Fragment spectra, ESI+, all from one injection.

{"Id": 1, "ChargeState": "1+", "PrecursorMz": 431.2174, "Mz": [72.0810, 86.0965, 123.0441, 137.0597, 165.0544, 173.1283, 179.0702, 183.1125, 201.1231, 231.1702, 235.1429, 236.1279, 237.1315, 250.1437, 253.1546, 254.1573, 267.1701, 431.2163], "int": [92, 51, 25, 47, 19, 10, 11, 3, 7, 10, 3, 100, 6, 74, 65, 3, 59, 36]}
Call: Likely formula C23H30N2O6 ([M+H]+, ion C23H31N2O6+). Likely class: Phenols. RT 3.1 min.
Possible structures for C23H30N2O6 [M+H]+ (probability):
COc1cc(CCC(=O)NCCCCNC(=O)CCc2ccc(O)c(O)c2)ccc1O (in silico) (0.20)
COc1ccc(CCC(=O)NCCCCNC(=O)CCc2ccc(O)c(O)c2)cc1O (in silico) (0.03)
none of these (0.77)

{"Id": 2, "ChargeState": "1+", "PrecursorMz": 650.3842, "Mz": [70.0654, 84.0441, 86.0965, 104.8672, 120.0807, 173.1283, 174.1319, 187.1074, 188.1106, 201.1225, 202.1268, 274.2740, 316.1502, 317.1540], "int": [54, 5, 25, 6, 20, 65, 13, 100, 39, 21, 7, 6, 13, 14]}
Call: Likely formula C29H53N7O8 ([M+Na]+, ion C29H53N7NaO8+). This ion alone may not settle the call. RT 3.1 min.

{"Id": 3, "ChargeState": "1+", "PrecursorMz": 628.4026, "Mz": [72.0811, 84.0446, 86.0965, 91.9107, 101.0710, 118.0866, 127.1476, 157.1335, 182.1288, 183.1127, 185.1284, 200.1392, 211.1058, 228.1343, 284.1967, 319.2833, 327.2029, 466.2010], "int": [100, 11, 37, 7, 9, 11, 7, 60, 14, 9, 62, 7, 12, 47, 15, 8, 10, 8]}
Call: Likely formula C29H53N7O8 ([M+H]+, ion C29H54N7O8+). RT 3.1 min.

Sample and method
Sample origin: Mus musculus
Instrument: Q Exactive
Study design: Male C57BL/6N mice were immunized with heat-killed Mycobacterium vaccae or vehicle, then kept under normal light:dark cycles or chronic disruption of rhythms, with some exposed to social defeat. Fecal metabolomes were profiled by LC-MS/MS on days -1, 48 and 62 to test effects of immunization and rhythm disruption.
Preparation in this study: Fecal pellets extracted in 50% methanol with bead homogenization, dried and resuspended in 50% methanol with sulfadimethoxine. Injected 5 uL on a C18 Kinetex column, water/acetonitrile with formic acid, Q Exactive positive mode DDA.
Social defeat: SD
Latitude and longitude as deposited: 40.10 N, 107.25 W
Method: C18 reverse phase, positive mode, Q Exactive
Time: day -1
Material: feces
Treatment: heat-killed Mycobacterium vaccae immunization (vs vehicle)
Strain: C57BL/6N
Setting: normal light:dark cycle
Study: ONR Primary - Stool
Keywords: GNPS, stool, sleep, metabolomics
